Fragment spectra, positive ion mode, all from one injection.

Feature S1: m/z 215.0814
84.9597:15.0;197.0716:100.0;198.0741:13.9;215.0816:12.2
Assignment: C12H11N2O2+; most likely C12H10N2O2 as [M+H]+. No structure assigned. Eluted at 6.0 min.
Peak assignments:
- 215.0816: C12H11N2O2+ precursor
- 197.0716: C12H9N2O+ (loss of H2O)

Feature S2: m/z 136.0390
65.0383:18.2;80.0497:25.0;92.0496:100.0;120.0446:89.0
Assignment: The ion is C7H6NO2+. Eluted at 6.2 min.
Peak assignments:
- 92.0496: C6H6N+ (loss of CO2)
- 80.0497: C5H6N+ (loss of C2O2)
- 65.0383: C5H5+ (loss of C2HNO2)

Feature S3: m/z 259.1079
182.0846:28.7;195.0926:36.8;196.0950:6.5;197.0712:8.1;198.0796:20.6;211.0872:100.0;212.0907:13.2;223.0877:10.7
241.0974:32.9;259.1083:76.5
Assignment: C14H15N2O3+; most likely C14H14N2O3 as [M+H]+. No structure assigned. Eluted at 6.3 min.
Candidates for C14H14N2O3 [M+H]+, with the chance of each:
- OCC(O)C(O)c1nccc2c1[nH]c1ccccc12 (in silico) 12%
- Pyridindolol, OCc1cc2c([nH]c3ccccc32)c(C(O)CO)n1 7%
- OCc1cnc(C(O)CO)c2[nH]c3ccccc3c12 (in silico) 4%
- not listed 77%
Peak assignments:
- 259.1083: C14H15N2O3+ precursor
- 241.0974: C14H13N2O2+ (loss of H2O)
- 223.0877: C14H11N2O+ (loss of 2 H2O)
- 211.0872: C13H11N2O+ (loss of CH4O2)
- 198.0796: C12H10N2O+•
- 197.0712: C12H9N2O+ (loss of C2H6O2)
- 195.0926: C13H11N2+ (loss of CH2O2 + H2O)
- 182.0846: C12H10N2+•

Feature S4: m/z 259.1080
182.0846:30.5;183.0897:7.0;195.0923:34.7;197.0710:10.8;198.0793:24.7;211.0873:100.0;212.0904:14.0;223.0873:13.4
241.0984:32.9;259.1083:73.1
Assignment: C14H15N2O3+; most likely C14H14N2O3 as [M+H]+. No structure assigned. Eluted at 6.3 min.
Candidates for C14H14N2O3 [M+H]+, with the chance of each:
- OCC(O)C(O)c1nccc2c1[nH]c1ccccc12 (in silico) 12%
- Pyridindolol, OCc1cc2c([nH]c3ccccc32)c(C(O)CO)n1 7%
- OCc1cnc(C(O)CO)c2[nH]c3ccccc3c12 (in silico) 4%
- not listed 77%
Peak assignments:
- 259.1083: C14H15N2O3+ precursor
- 241.0984: C14H13N2O2+ (loss of H2O)
- 223.0873: C14H11N2O+ (loss of 2 H2O)
- 211.0873: C13H11N2O+ (loss of CH4O2)
- 198.0793: C12H10N2O+•
- 197.0710: C12H9N2O+ (loss of C2H6O2)
- 195.0923: C13H11N2+ (loss of CH2O2 + H2O)
- 182.0846: C12H10N2+•

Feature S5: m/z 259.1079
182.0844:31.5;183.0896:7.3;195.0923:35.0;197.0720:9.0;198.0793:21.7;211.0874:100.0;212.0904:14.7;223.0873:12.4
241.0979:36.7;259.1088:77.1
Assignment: C14H15N2O3+; most likely C14H14N2O3 as [M+H]+. No structure assigned. Eluted at 6.3 min.
Candidates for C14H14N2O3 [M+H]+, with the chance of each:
- OCC(O)C(O)c1nccc2c1[nH]c1ccccc12 (in silico) 12%
- Pyridindolol, OCc1cc2c([nH]c3ccccc32)c(C(O)CO)n1 7%
- OCc1cnc(C(O)CO)c2[nH]c3ccccc3c12 (in silico) 4%
- not listed 77%
Peak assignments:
- 259.1088: C14H15N2O3+ precursor
- 241.0979: C14H13N2O2+ (loss of H2O)
- 223.0873: C14H11N2O+ (loss of 2 H2O)
- 211.0874: C13H11N2O+ (loss of CH4O2)
- 198.0793: C12H10N2O+•
- 197.0720: C12H9N2O+ (loss of C2H6O2)
- 195.0923: C13H11N2+ (loss of CH2O2 + H2O)
- 182.0844: C12H10N2+•

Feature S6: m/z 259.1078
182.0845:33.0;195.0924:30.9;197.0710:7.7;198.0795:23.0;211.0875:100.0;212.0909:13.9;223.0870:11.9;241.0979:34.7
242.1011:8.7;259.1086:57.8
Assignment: C14H15N2O3+; most likely C14H14N2O3 as [M+H]+. No structure assigned. Eluted at 6.4 min.
Candidates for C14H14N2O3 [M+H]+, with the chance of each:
- OCC(O)C(O)c1nccc2c1[nH]c1ccccc12 (in silico) 12%
- Pyridindolol, OCc1cc2c([nH]c3ccccc32)c(C(O)CO)n1 7%
- OCc1cnc(C(O)CO)c2[nH]c3ccccc3c12 (in silico) 4%
- not listed 77%
Peak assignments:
- 259.1086: C14H15N2O3+ precursor
- 241.0979: C14H13N2O2+ (loss of H2O)
- 223.0870: C14H11N2O+ (loss of 2 H2O)
- 211.0875: C13H11N2O+ (loss of CH4O2)
- 198.0795: C12H10N2O+•
- 197.0710: C12H9N2O+ (loss of C2H6O2)
- 195.0924: C13H11N2+ (loss of CH2O2 + H2O)
- 182.0845: C12H10N2+•

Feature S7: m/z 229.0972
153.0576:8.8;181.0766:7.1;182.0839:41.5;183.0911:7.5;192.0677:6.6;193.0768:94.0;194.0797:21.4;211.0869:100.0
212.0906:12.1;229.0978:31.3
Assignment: The ion is C13H13N2O2+. Eluted at 6.5 min.
Peak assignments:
- 229.0978: C13H13N2O2+ precursor
- 211.0869: C13H11N2O+ (loss of H2O)
- 193.0768: C13H9N2+ (loss of 2 H2O)
- 183.0911: C12H11N2+ (loss of CH2O2)
- 182.0839: C12H10N2+•
- 181.0766: C12H9N2+ (loss of CH4O2)

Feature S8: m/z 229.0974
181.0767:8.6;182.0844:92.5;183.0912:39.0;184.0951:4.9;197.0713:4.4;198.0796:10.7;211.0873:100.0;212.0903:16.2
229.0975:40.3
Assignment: C13H13N2O2+; most likely C13H12N2O2 as [M+H]+. No structure assigned. Eluted at 6.7 min.
Candidates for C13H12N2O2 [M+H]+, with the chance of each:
- 1-(9H-pyrido[3,4-b]indol-1-yl)ethane-1,2-diol, OCC(O)c1nccc2c1[nH]c1ccccc12 48%
- [1-(hydroxymethyl)-9H-pyrido[3,4-b]indol-3-yl]methanol, OCc1cc2c([nH]c3ccccc32)c(CO)n1 6%
- [6-(hydroxymethyl)-1H-benzo[f]benzimidazol-7-yl]methanol, OCc1cc2cc3nc[nH]c3cc2cc1CO 5%
- not listed 41%
Peak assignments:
- 229.0975: C13H13N2O2+ precursor
- 211.0873: C13H11N2O+ (loss of H2O)
- 198.0796: C12H10N2O+•
- 197.0713: C12H9N2O+ (loss of CH4O)
- 183.0912: C12H11N2+ (loss of CH2O2)
- 182.0844: C12H10N2+•
- 181.0767: C12H9N2+ (loss of CH4O2)

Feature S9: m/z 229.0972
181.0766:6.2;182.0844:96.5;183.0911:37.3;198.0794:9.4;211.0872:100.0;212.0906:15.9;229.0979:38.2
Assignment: C13H13N2O2+; most likely C13H12N2O2 as [M+H]+. No structure assigned. Eluted at 6.8 min.
Candidates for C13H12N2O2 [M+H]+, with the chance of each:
- 1-(9H-pyrido[3,4-b]indol-1-yl)ethane-1,2-diol, OCC(O)c1nccc2c1[nH]c1ccccc12 48%
- [1-(hydroxymethyl)-9H-pyrido[3,4-b]indol-3-yl]methanol, OCc1cc2c([nH]c3ccccc32)c(CO)n1 6%
- [6-(hydroxymethyl)-1H-benzo[f]benzimidazol-7-yl]methanol, OCc1cc2cc3nc[nH]c3cc2cc1CO 5%
- not listed 41%
Peak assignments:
- 229.0979: C13H13N2O2+ precursor
- 211.0872: C13H11N2O+ (loss of H2O)
- 183.0911: C12H11N2+ (loss of CH2O2)
- 182.0844: C12H10N2+•
- 181.0766: C12H9N2+ (loss of CH4O2)

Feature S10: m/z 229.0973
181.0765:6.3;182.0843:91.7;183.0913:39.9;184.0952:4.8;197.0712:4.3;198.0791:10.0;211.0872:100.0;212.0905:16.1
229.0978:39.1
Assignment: C13H13N2O2+; most likely C13H12N2O2 as [M+H]+. No structure assigned. Eluted at 6.8 min.
Candidates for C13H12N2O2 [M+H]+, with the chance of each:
- 1-(9H-pyrido[3,4-b]indol-1-yl)ethane-1,2-diol, OCC(O)c1nccc2c1[nH]c1ccccc12 48%
- [1-(hydroxymethyl)-9H-pyrido[3,4-b]indol-3-yl]methanol, OCc1cc2c([nH]c3ccccc32)c(CO)n1 6%
- [6-(hydroxymethyl)-1H-benzo[f]benzimidazol-7-yl]methanol, OCc1cc2cc3nc[nH]c3cc2cc1CO 5%
- not listed 41%
Peak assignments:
- 229.0978: C13H13N2O2+ precursor
- 211.0872: C13H11N2O+ (loss of H2O)
- 198.0791: C12H10N2O+•
- 197.0712: C12H9N2O+ (loss of CH4O)
- 183.0913: C12H11N2+ (loss of CH2O2)
- 182.0843: C12H10N2+•
- 181.0765: C12H9N2+ (loss of CH4O2)

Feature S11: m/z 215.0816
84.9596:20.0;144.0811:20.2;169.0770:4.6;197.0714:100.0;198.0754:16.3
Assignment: C12H11N2O2+; most likely C12H10N2O2 as [M+H]+. No structure assigned. Eluted at 7.0 min.
Peak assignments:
- 197.0714: C12H9N2O+ (loss of H2O)
- 169.0770: C11H9N2+ (loss of CH2O2)
- 144.0811: C10H10N+ (loss of C2HNO2)

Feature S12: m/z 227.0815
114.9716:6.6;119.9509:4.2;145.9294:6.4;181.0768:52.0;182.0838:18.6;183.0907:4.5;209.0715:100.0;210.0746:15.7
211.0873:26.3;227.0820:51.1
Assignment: C13H11N2O2+; most likely C13H10N2O2 as [M+H]+. No structure assigned. Eluted at 7.0 min.
Candidates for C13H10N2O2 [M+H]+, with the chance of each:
- 5,10-dihydrophenazine-1-carboxylic acid, O=C(O)c1cccc2c1Nc1ccccc1N2 14%
- not listed 86%
Peak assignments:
- 227.0820: C13H11N2O2+ precursor
- 209.0715: C13H9N2O+ (loss of H2O)
- 182.0838: C12H10N2+•
- 181.0768: C12H9N2+ (loss of CH2O2)

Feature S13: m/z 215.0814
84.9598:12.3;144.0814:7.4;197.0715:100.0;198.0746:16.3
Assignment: C12H11N2O2+; most likely C12H10N2O2 as [M+H]+. No structure assigned. Eluted at 7.0 min.
Peak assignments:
- 197.0715: C12H9N2O+ (loss of H2O)
- 144.0814: C10H10N+ (loss of C2HNO2)

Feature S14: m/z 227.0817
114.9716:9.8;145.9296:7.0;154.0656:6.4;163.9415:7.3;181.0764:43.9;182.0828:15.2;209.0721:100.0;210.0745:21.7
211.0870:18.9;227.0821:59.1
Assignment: C13H11N2O2+; most likely C13H10N2O2 as [M+H]+. No structure assigned. Eluted at 7.0 min.
Candidates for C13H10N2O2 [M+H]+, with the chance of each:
- 5,10-dihydrophenazine-1-carboxylic acid, O=C(O)c1cccc2c1Nc1ccccc1N2 14%
- not listed 86%
Peak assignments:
- 227.0821: C13H11N2O2+ precursor
- 209.0721: C13H9N2O+ (loss of H2O)
- 181.0764: C12H9N2+ (loss of CH2O2)
- 154.0656: C11H8N+ (loss of C2H3NO2)

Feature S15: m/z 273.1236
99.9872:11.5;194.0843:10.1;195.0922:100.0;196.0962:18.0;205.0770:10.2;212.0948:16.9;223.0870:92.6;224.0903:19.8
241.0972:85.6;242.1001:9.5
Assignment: C15H17N2O3+; most likely C15H16N2O3 as [M+H]+. No structure assigned. Eluted at 7.1 min.
Peak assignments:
- 241.0972: C14H13N2O2+ (loss of CH4O)
- 223.0870: C14H11N2O+ (loss of CH6O2)
- 212.0948: C13H12N2O+•
- 205.0770: C14H9N2+ (loss of CH8O3)
- 195.0922: C13H11N2+ (loss of C2H6O3)
- 194.0843: C13H10N2+•

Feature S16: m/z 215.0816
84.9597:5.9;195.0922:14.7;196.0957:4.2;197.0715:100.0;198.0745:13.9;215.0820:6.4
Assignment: C12H11N2O2+; most likely C12H10N2O2 as [M+H]+. No structure assigned. Eluted at 7.1 min.
Peak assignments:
- 215.0820: C12H11N2O2+ precursor
- 197.0715: C12H9N2O+ (loss of H2O)

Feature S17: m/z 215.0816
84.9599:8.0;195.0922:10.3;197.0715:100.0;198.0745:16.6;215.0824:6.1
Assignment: C12H11N2O2+; most likely C12H10N2O2 as [M+H]+. No structure assigned. Eluted at 7.1 min.
Peak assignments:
- 215.0824: C12H11N2O2+ precursor
- 197.0715: C12H9N2O+ (loss of H2O)

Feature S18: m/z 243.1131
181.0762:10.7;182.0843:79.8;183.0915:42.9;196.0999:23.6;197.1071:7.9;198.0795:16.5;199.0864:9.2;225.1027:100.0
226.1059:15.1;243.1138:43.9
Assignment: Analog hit: Velnacrine | Nc1c2c(nc3ccccc13)CCCC2O | [M+H]+ | delta +27.9949 | +CO. 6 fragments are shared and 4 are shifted. Likely C14H14N2O2, observed as [M+H]+. Treat the relationship as a lead only. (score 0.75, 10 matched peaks). Eluted at 7.2 min.
Peak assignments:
- 243.1138: C14H15N2O2+ precursor
- 225.1027: C14H13N2O+ (loss of H2O)
- 197.1071: C13H13N2+ (loss of CH2O2)
- 196.0999: C13H12N2+•
- 183.0915: C12H11N2+ (loss of C2H4O2)
- 182.0843: C12H10N2+•
- 181.0762: C12H9N2+ (loss of C2H6O2)

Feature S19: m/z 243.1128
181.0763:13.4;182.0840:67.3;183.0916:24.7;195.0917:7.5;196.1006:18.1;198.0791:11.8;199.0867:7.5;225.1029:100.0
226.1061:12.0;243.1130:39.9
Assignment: Level 3: related to the [M+H]+ ion of Velnacrine, Nc1c2c(nc3ccccc13)CCCC2O, with +CO (+27.9949 Da). (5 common, 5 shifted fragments) So [M+H]+ of C14H14N2O2. Treat the relationship as a lead only. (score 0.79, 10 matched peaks). Eluted at 7.2 min.
Peak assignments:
- 243.1130: C14H15N2O2+ precursor
- 225.1029: C14H13N2O+ (loss of H2O)
- 196.1006: C13H12N2+•
- 195.0917: C13H11N2+ (loss of CH4O2)
- 183.0916: C12H11N2+ (loss of C2H4O2)
- 182.0840: C12H10N2+•
- 181.0763: C12H9N2+ (loss of C2H6O2)

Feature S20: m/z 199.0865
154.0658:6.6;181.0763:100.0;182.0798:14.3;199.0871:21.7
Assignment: The ion is C12H11N2O+. Eluted at 7.2 min.
Peak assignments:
- 199.0871: C12H11N2O+ precursor
- 181.0763: C12H9N2+ (loss of H2O)
- 154.0658: C11H8N+ (loss of CH3NO)

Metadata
Organism or sample type: Pseudomonas protegens
Mass spectrometer: maXis
Preparation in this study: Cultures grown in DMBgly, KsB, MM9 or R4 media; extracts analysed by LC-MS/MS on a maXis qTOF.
Strain: Pf5
Medium: DMBgly
Project: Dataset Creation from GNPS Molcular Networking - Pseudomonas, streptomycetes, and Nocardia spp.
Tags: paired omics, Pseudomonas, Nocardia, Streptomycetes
